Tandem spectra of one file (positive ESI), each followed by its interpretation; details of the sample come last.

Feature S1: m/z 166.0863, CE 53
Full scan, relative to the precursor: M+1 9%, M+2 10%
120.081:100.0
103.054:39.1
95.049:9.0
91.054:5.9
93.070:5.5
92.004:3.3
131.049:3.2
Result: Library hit: Phenylalanine; C9H11NO2; [M+H]+; NC(Cc1ccccc1)C(=O)O. Observed at 17.3 min.
Peak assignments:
120.081 C8H10N+ phenylalanine immonium
103.054 C8H7+ (CH5NO2 lost)
95.049 C6H7O+ (C3H5NO lost)
93.070 C7H9+ from *Cc1ccccc1
91.054 C7H7+ benzyl/tropylium

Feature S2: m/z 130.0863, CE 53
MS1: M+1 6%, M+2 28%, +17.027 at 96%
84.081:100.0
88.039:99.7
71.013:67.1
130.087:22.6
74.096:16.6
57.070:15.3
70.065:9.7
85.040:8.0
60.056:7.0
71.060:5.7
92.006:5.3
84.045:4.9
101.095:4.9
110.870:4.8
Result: Likely formula C6H11NO2 ([M+H]+, ion C6H12NO2+). Estimated probability 0.98. Observed at 17.5 min.
Peak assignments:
130.087 precursor
88.039 C3H6NO2+ (C3H6 lost)
84.081 C5H10N+ (CH2O2 lost)
84.045 C4H6NO+ (C2H6O lost)
74.096 C4H12N+ (C2O2 lost)
71.013 C3H3O2+ (C3H9N lost)
70.065 C4H8N+ (C2H4O2 lost)
57.070 C4H9+ (C2H3NO2 lost)
Structure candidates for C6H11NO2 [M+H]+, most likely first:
Pipecolic acid, O=C(O)C1CCCCN1 (0.33)
2-iminohexanoic acid, CCCCC(=N)C(=O)O (0.04)
not listed (0.63)

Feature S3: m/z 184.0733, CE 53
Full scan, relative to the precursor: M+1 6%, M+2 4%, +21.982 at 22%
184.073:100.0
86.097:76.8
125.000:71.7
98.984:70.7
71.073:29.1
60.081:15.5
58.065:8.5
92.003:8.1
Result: The ion is C5H15NO4P+. Estimated probability 1.00. Observed at 17.5 min.
Peak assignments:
184.073 precursor
125.000 C2H6O4P+ (C3H9N lost)
98.984 H4O4P+ (C5H11N lost)
86.097 C5H12N+ (H3PO4 lost)
60.081 C3H10N+ (C2H5O4P lost)
58.065 C3H8N+ (C2H7O4P lost)

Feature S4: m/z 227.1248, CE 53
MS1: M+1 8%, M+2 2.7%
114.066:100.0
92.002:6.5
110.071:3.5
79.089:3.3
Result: The ion is C8H15N6O2+. Estimated probability 0.99. Observed at 17.3 min.
Peak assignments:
114.066 C4H8N3O+ (C4H7N3O lost)

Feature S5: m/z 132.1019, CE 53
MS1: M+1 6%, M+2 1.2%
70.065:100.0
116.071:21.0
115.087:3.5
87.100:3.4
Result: Likely formula C6H13NO2 ([M+H]+, ion C6H14NO2+). Estimated probability 0.98. Observed at 17.4 min.
Peak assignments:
116.071 C5H10NO2+ (CH4 lost)
70.065 C4H8N+ (C2H6O2 lost)
Structure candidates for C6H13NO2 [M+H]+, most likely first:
Leucine, CC(C)CC(N)C(=O)O (0.19)
not listed (0.81)

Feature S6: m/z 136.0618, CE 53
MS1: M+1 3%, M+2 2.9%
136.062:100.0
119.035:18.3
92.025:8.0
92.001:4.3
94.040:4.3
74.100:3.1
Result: The ion is C5H6N5+. Likely class: Imidazopyrimidines. Estimated probability 1.00. Observed at 17.4 min.
Peak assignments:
136.062 precursor
119.035 C5H3N4+ (NH3 lost)
94.040 C4H4N3+ (CH2N2 lost)
92.025 C4H2N3+ (CH4N2 lost)

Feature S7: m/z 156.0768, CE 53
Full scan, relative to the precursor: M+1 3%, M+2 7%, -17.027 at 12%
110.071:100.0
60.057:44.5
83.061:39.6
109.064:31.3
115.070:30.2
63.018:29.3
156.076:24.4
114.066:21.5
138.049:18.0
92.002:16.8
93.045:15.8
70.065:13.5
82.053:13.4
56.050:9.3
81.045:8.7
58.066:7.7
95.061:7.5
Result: The ion is C6H10N3O2+. Likely class: Carboxylic acids and derivatives. Estimated probability 1.00. Observed at 17.2 min.
Peak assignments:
156.076 precursor
114.066 C4H8N3O+ (C2H2O lost)
110.071 C5H8N3+ (CH2O2 lost)
109.064 C5H7N3+•
95.061 C5H7N2+ (CH3NO2 lost)
93.045 C5H5N2+ (CH5NO2 lost)
83.061 C4H7N2+ (C2H3NO2 lost)
81.045 C4H5N2+ (C2H5NO2 lost)
70.065 C4H8N+ (C2H2N2O2 lost)
58.066 C3H8N+ (C3H2N2O2 lost)
56.050 C3H6N+ (C3H4N2O2 lost)

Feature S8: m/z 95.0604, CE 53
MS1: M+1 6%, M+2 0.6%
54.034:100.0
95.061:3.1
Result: The ion is C5H7N2+. Estimated probability 1.00. Observed at 17.4 min.
Peak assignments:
95.061 precursor
54.034 C3H4N+ (C2H3N lost)

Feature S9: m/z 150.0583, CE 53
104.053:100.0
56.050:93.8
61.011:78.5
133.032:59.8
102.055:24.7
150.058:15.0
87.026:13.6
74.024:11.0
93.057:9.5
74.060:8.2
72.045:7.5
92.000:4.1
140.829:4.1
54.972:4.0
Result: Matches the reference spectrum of Methionine. Formula C5H11NO2S, ion [M+H]+, structure C(N)(CCSC)C(=O)O. Observed at 17.3 min.
Peak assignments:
150.058 precursor
133.032 C5H9O2S+ (NH3 lost)
104.053 C4H10NS+ (CH2O2 lost)
102.055 C4H8NO2+ (CH4S lost)
87.026 C4H7S+ (CH5NO2 lost)
74.060 C3H8NO+ (C2H4OS lost)
74.024 C2H4NO2+ (C3H8S lost)
61.011 C2H5S+ (C3H7NO2 lost)
56.050 C3H6N+ (C2H6O2S lost)

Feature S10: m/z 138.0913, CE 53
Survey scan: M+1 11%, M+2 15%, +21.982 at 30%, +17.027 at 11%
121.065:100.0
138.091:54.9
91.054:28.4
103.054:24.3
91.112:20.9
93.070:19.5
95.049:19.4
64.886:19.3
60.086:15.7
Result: The ion is C8H12NO+. Estimated probability 1.00. Observed at 17.3 min.
Peak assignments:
138.091 precursor
121.065 C8H9O+ (NH3 lost)
103.054 C8H7+ (H2O + NH3 lost)
95.049 C6H7O+ (C2H5N lost)
93.070 C7H9+ (CH3NO lost)
91.054 C7H7+ (CH5NO lost)

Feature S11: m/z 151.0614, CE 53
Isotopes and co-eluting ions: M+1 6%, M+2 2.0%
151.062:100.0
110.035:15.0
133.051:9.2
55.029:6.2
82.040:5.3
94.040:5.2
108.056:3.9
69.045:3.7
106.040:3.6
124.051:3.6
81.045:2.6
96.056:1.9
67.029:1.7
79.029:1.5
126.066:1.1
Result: Level 3: related to the [M+H]+ ion of Hypoxanthine, O=c1[nH]cnc2[nH]cnc12, with +CH2 (+14.0157 Da). That gives C6H6N4O ([M+H]+). The link is tentative. Observed at 17.2 min.
Peak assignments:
151.062 precursor
133.051 C6H5N4+ (H2O lost)
124.051 C5H6N3O+ (HCN lost)
110.035 C4H4N3O+ (C2H3N lost)
108.056 C5H6N3+ (HNCO lost)
106.040 C5H4N3+ (CH3NO lost)
96.056 C4H6N3+ (C2HNO lost)
94.040 C4H4N3+ (C2H3NO lost)
82.040 C3H4N3+ (C3H3NO lost)
81.045 C4H5N2+ (C2H2N2O lost)
79.029 C4H3N2+ (C2H4N2O lost)
69.045 C3H5N2+ (C3H2N2O lost)
67.029 C3H3N2+ (C3H4N2O lost)
55.029 C2H3N2+ (C4H4N2O lost)

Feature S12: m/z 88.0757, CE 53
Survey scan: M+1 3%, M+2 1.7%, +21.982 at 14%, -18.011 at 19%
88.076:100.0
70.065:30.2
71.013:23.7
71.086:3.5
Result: Likely formula C4H9NO ([M+H]+, ion C4H10NO+). Estimated probability 0.97. Observed at 17.4 min.
Peak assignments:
88.076 precursor
70.065 C4H8N+ (H2O lost)
Structure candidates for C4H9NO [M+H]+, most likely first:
2-(1-Aziridinyl)ethanol, OCCN1CC1 (0.32)
pyrrolidin-3-ol, OC1CCNC1 (0.06)
3-aminobutan-2-one, CC(=O)C(C)N (0.05)
not listed (0.57)

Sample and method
Instrument: Thermo Q Exactive Orbitrap
Run type: pooled QC
Run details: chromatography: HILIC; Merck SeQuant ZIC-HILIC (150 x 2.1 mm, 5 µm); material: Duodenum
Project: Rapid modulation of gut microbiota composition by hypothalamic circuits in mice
